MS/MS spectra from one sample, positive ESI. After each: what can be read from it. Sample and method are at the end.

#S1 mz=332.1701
+++ (over 50%): 85.028 [C4H5O2+]
++ (10 to 50%): 135.081 [C9H11O+]; 127.039 [C6H7O3+]; 109.029 [C6H5O2+]; 107.049 [C7H7O+]; 97.029 [C5H5O2+]; 69.034 [C4H5O+]
+ (up to 10%): 173.060 [C11H9O2+]; 171.816; 145.049 [C6H9O4+]; 73.029; 61.029 [C2H5O2+]; 57.034
-> The ion is C15H26NO7+. (p = 1.00). RT 0.9 min.

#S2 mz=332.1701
+++ (over 50%): 107.049 [C7H7O+]; 85.029 [C4H5O2+]
++ (10 to 50%): 127.039 [C6H7O3+]; 69.033 [C4H5O+]
+ (up to 10%): 221.059; 145.049 [C6H9O4+]; 135.081 [C9H11O+]; 109.029 [C6H5O2+]; 99.044 [C5H7O2+]; 97.028 [C5H5O2+]; 61.029 [C2H5O2+]
-> The ion is C15H26NO7+. (p = 1.00). RT 0.9 min.

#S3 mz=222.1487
+++ (over 50%): 120.081 [C8H10N+]
++ (10 to 50%): 204.138 [C13H18NO+ (H2O lost)]; 152.951; 57.070 [C4H9+]
+ (up to 10%): 218.786; 154.966; 85.064 [C5H9O+]; 62.018
-> The ion is C13H20NO2+. (p = 1.00). RT 2.4 min.

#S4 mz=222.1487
+++ (over 50%): 120.081 [C8H10N+]; 57.070 [C4H9+]
++ (10 to 50%): 152.951
+ (up to 10%): 154.967; 85.065; 84.960; 62.019
-> The ion is C13H20NO2+. (p = 1.00). RT 2.4 min.

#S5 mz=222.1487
+++ (over 50%): 120.081 [C8H10N+]; 57.070 [C4H9+]
++ (10 to 50%): 79.021
+ (up to 10%): 152.951; 122.941; 103.054 [C8H7+]; 93.070; 84.959; 62.019
-> The ion is C13H20NO2+. (p = 1.00). RT 2.5 min.

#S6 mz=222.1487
+++ (over 50%): 120.081 [C8H10N+]; 57.070 [C4H9+]
++ (10 to 50%): 152.951; 103.054 [C8H7+]; 84.960; 79.021
+ (up to 10%): 122.941; 93.070
-> The ion is C13H20NO2+. (p = 1.00). RT 2.5 min.

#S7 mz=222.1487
+++ (over 50%): 120.081 [C8H10N+]
++ (10 to 50%): 152.952; 57.070 [C4H9+]
+ (up to 10%): 218.794; 204.138 [C13H18NO+ (H2O lost)]; 154.967; 85.065 [C5H9O+]; 62.019
-> The ion is C13H20NO2+. (p = 1.00). RT 2.5 min.

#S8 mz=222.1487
+++ (over 50%): 120.081 [C8H10N+]; 57.070 [C4H9+]
++ (10 to 50%): 152.952
+ (up to 10%): 180.907; 170.962; 116.970; 95.916; 85.064; 62.019
-> The ion is C13H20NO2+. (p = 1.00). RT 2.5 min.

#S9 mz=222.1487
+++ (over 50%): 120.081 [C8H10N+]
++ (10 to 50%): 218.794; 204.138 [C13H18NO+ (H2O lost)]; 154.967; 152.951; 57.070 [C4H9+]
+ (up to 10%): 222.149 [C13H20NO2+ precursor]; 220.213; 180.983; 170.962; 159.036; 121.065 [C8H9O+]; 85.065 [C5H9O+]; 62.019
-> The ion is C13H20NO2+. (p = 1.00). RT 2.5 min.

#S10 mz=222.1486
+++ (over 50%): 120.081 [C8H10N+]; 57.070 [C4H9+]
++ (10 to 50%): 170.962; 154.966; 152.952; 121.065 [C8H9O+]
+ (up to 10%): 168.799; 91.985; 84.959; 60.963
-> The ion is C13H20NO2+. (p = 1.00). RT 2.5 min.

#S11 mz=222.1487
+++ (over 50%): 121.065 [C8H9O+]; 120.081 [C8H10N+]
++ (10 to 50%): 222.148 [C13H20NO2+ precursor]; 154.967; 152.951; 138.091 [C8H12NO+ (C5H8O lost)]; 57.070 [C4H9+]
+ (up to 10%): 218.788; 188.223; 180.984; 85.065 [C5H9O+]; 84.960
-> The ion is C13H20NO2+. (p = 1.00). RT 2.5 min.

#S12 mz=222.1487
+++ (over 50%): 121.065 [C8H9O+]
++ (10 to 50%): 120.081 [C8H10N+]; 103.054 [C8H7+]; 93.070 [C7H9+]; 57.070 [C4H9+]
+ (up to 10%): 152.951; 91.054 [C7H7+]; 84.960; 79.021
-> The ion is C13H20NO2+. (p = 1.00). RT 2.5 min.

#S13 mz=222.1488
+++ (over 50%): 121.065 [C8H9O+]
++ (10 to 50%): 120.081 [C8H10N+]; 57.070 [C4H9+]
+ (up to 10%): 152.951; 138.091; 103.054; 93.070 [C7H9+]; 85.065 [C5H9O+]
-> The ion is C13H20NO2+. (p = 1.00). RT 2.5 min.

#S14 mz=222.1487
+++ (over 50%): 121.065 [C8H9O+]; 120.081 [C8H10N+]
++ (10 to 50%): 138.091 [C8H12NO+ (C5H8O lost)]; 85.065 [C5H9O+]; 57.070 [C4H9+]
+ (up to 10%): 222.148 [C13H20NO2+ precursor]; 204.138; 152.952
-> The ion is C13H20NO2+. (p = 1.00). RT 2.5 min.

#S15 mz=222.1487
+++ (over 50%): 120.081 [C8H10N+]
++ (10 to 50%): 121.065 [C8H9O+]; 103.054 [C8H7+]; 93.070 [C7H9+]; 57.070 [C4H9+]
+ (up to 10%): 91.054 [C7H7+]; 85.065
-> The ion is C13H20NO2+. (p = 1.00). RT 2.5 min.

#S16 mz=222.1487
+++ (over 50%): 120.081 [C8H10N+]
++ (10 to 50%): 121.065 [C8H9O+]; 85.065 [C5H9O+]; 57.070 [C4H9+]
+ (up to 10%): 204.138 [C13H18NO+ (H2O lost)]; 138.091 [C8H12NO+ (C5H8O lost)]
-> The ion is C13H20NO2+. (p = 1.00). RT 2.6 min.

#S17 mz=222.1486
+++ (over 50%): 120.081 [C8H10N+]
++ (10 to 50%): 85.065 [C5H9O+]; 57.070 [C4H9+]
-> The ion is C13H20NO2+. (p = 1.00). RT 2.6 min.

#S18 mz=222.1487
+++ (over 50%): 120.081 [C8H10N+]
++ (10 to 50%): 103.054 [C8H7+]; 57.070 [C4H9+]
+ (up to 10%): 93.070 [C7H9+]; 85.065
-> The ion is C13H20NO2+. (p = 1.00). RT 2.6 min.

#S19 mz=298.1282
+++ (over 50%): 245.081 [C14H13O4+ (2 H2O + NH3 lost)]; 221.045 [C11H9O5+ (C3H11NO lost)]; 217.086 [C13H13O3+ (CH7NO3 lost)]; 191.034; 163.039 [C9H7O3+]
++ (10 to 50%): 227.070 [C14H11O3+ (H9NO3 lost)]; 219.065 [C12H11O4+ (C2H9NO2 lost)]; 205.049 [C11H9O4+ (C3H11NO2 lost)]; 201.090 [C13H13O2+ (CH7NO4 lost)]; 199.075 [C13H11O2+ (CH9NO4 lost)]; 193.049 [C10H9O4+]; 189.091 [C12H13O2+]; 189.055 [C11H9O3+]; 179.034 [C9H7O4+]; 177.018; 175.075 [C11H11O2+]; 165.018 [C8H5O4+]; 161.059 [C10H9O2+]
-> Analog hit: 3-(2,4-dihydroxypentyl)-8-hydroxy-6-methoxyisochromen-1-one | COc1cc(O)c2c(=O)oc(CC(O)CC(C)O)cc2c1 | [M+NH4]+ | delta -14.0157 | -CH2. (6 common, 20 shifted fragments) Ion C14H20NO6+, neutral C14H16O6. The scaffold is a hypothesis. RT 2.6 min.

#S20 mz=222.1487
+++ (over 50%): 120.081 [C8H10N+]
++ (10 to 50%): 85.065 [C5H9O+]; 57.070 [C4H9+]
+ (up to 10%): 204.138 [C13H18NO+ (H2O lost)]; 148.076 [C9H10NO+ (C4H10O lost)]; 105.070 [C8H9+]
-> The ion is C13H20NO2+. (p = 1.00). RT 2.6 min.

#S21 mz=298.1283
+++ (over 50%): 245.081 [C14H13O4+ (2 H2O + NH3 lost)]; 221.044 [C11H9O5+ (C3H11NO lost)]; 217.086 [C13H13O3+ (CH7NO3 lost)]
++ (10 to 50%): 263.091 [C14H15O5+ (H2O + NH3 lost)]; 219.065 [C12H11O4+ (C2H9NO2 lost)]; 201.091 [C13H13O2+ (CH7NO4 lost)]; 193.049 [C10H9O4+]; 191.034; 189.090 [C12H13O2+]; 165.018 [C8H5O4+]
+ (up to 10%): 227.071 [C14H11O3+ (H9NO3 lost)]; 205.050 [C11H9O4+ (C3H11NO2 lost)]; 199.075 [C13H11O2+ (CH9NO4 lost)]; 179.034 [C9H7O4+]; 175.076; 163.039 [C9H7O3+]; 71.049 [C4H7O+]
-> C14H20NO6+; most likely C14H16O6 as [M+NH4]+. No structure assigned. Class: Isocoumarins and derivatives. (p = 1.00). RT 2.6 min.
Chance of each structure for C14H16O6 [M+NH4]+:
0.49 CC(O)CC(O)Cc1cc2cc(O)cc(O)c2c(=O)o1
0.51 something else

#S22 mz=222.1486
+++ (over 50%): 120.081 [C8H10N+]
++ (10 to 50%): 148.076 [C9H10NO+ (C4H10O lost)]; 105.070 [C8H9+]; 85.065 [C5H9O+]; 57.070 [C4H9+]
-> The ion is C13H20NO2+. (p = 1.00). RT 2.6 min.

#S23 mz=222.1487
+++ (over 50%): 120.081 [C8H10N+]; 105.070 [C8H9+]
++ (10 to 50%): 103.054 [C8H7+]; 57.070 [C4H9+]
+ (up to 10%): 148.076 [C9H10NO+ (C4H10O lost)]; 130.065; 93.070 [C7H9+]; 85.065; 79.054
-> The ion is C13H20NO2+. (p = 1.00). RT 2.6 min.

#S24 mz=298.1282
+++ (over 50%): 245.081 [C14H13O4+ (2 H2O + NH3 lost)]; 221.044 [C11H9O5+ (C3H11NO lost)]; 217.086 [C13H13O3+ (CH7NO3 lost)]; 191.034; 163.039 [C9H7O3+]
++ (10 to 50%): 227.069; 219.064 [C12H11O4+ (C2H9NO2 lost)]; 205.048 [C11H9O4+ (C3H11NO2 lost)]; 201.092 [C13H13O2+ (CH7NO4 lost)]; 199.075 [C13H11O2+ (CH9NO4 lost)]; 193.050 [C10H9O4+]; 189.091 [C12H13O2+]; 177.018; 175.075 [C11H11O2+]; 175.039; 165.018 [C8H5O4+]
+ (up to 10%): 179.034 [C9H7O4+]; 71.049
-> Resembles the [M+NH4]+ spectrum of 3-(2,4-dihydroxypentyl)-8-hydroxy-6-methoxyisochromen-1-one (COc1cc(O)c2c(=O)oc(CC(O)CC(C)O)cc2c1, m/z 312.1442); the precursor differs by -CH2. (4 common, 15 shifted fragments) So [M+NH4]+ of C14H16O6. The link is tentative. RT 2.6 min.

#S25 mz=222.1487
+++ (over 50%): 148.076 [C9H10NO+ (C4H10O lost)]; 120.081 [C8H10N+]
++ (10 to 50%): 204.138 [C13H18NO+ (H2O lost)]; 105.070 [C8H9+]; 85.065 [C5H9O+]; 57.070 [C4H9+]
+ (up to 10%): 162.128
-> The ion is C13H20NO2+. (p = 1.00). RT 2.6 min.

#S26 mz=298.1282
+++ (over 50%): 245.081 [C14H13O4+ (2 H2O + NH3 lost)]; 221.044 [C11H9O5+ (C3H11NO lost)]; 217.086 [C13H13O3+ (CH7NO3 lost)]
++ (10 to 50%): 263.091 [C14H15O5+ (H2O + NH3 lost)]; 219.065 [C12H11O4+ (C2H9NO2 lost)]; 201.091 [C13H13O2+ (CH7NO4 lost)]; 199.075 [C13H11O2+ (CH9NO4 lost)]; 193.049 [C10H9O4+]; 191.034; 189.091 [C12H13O2+]; 165.018 [C8H5O4+]
+ (up to 10%): 245.109; 227.070 [C14H11O3+ (H9NO3 lost)]; 221.065; 205.049 [C11H9O4+ (C3H11NO2 lost)]; 179.034; 163.038 [C9H7O3+]; 71.049 [C4H7O+]
-> C14H20NO6+; most likely C14H16O6 as [M+NH4]+. No structure assigned. Class: Isocoumarins and derivatives. (p = 1.00). RT 2.6 min.
Chance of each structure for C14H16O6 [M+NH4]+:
0.49 CC(O)CC(O)Cc1cc2cc(O)cc(O)c2c(=O)o1
0.51 something else

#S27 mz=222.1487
+++ (over 50%): 148.076 [C9H10NO+ (C4H10O lost)]; 120.081 [C8H10N+]; 105.070 [C8H9+]
++ (10 to 50%): 85.065 [C5H9O+]; 57.070 [C4H9+]
+ (up to 10%): 162.128; 130.065; 103.054
-> The ion is C13H20NO2+. (p = 1.00). RT 2.6 min.

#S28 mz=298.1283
+++ (over 50%): 177.018; 163.039 [C9H7O3+]
++ (10 to 50%): 221.045; 205.049 [C11H9O4+ (C3H11NO2 lost)]; 199.076 [C13H11O2+ (CH9NO4 lost)]; 193.050 [C10H9O4+]; 189.091 [C12H13O2+]; 176.047 [C10H8O3+•]; 175.038; 161.060 [C10H9O2+]; 153.070 [C12H9+]; 147.044 [C9H7O2+]; 135.044 [C8H7O2+]; 121.029 [C7H5O2+]
+ (up to 10%): 219.064 [C12H11O4+ (C2H9NO2 lost)]; 175.076 [C11H11O2+]; 165.055 [C9H9O3+]; 160.052
-> C14H20NO6+; most likely C14H16O6 as [M+NH4]+. No structure assigned. (p = 0.99). RT 2.6 min.
Chance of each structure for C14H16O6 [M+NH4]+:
0.43 CC(O)CC(O)Cc1cc2cc(O)cc(O)c2c(=O)o1
0.57 something else

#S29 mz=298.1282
+++ (over 50%): 245.081 [C14H13O4+ (2 H2O + NH3 lost)]; 221.045 [C11H9O5+ (C3H11NO lost)]; 217.086 [C13H13O3+ (CH7NO3 lost)]; 191.034; 163.039 [C9H7O3+]
++ (10 to 50%): 227.070 [C14H11O3+ (H9NO3 lost)]; 219.065 [C12H11O4+ (C2H9NO2 lost)]; 205.050 [C11H9O4+ (C3H11NO2 lost)]; 201.091 [C13H13O2+ (CH7NO4 lost)]; 199.075 [C13H11O2+ (CH9NO4 lost)]; 193.049 [C10H9O4+]; 189.091 [C12H13O2+]; 177.018; 175.075 [C11H11O2+]; 165.018 [C8H5O4+]
+ (up to 10%): 221.071; 165.054 [C9H9O3+]; 161.060 [C10H9O2+]
-> C14H20NO6+; most likely C14H16O6 as [M+NH4]+. No structure assigned. Class: Isocoumarins and derivatives. (p = 0.99). RT 2.7 min.
Chance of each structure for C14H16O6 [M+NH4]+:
0.49 CC(O)CC(O)Cc1cc2cc(O)cc(O)c2c(=O)o1
0.51 something else

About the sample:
Preparation in this study: LC-accurate mass MS/MS in positive ESI mode with a PFP column; mixtures of compound standards.
Sample: method: positive ESI, PFP column; material: mixture of reference compounds (metabolites and exposome chemicals); run type: standard
Data set: 2022 CASMI Contest - Raw Data
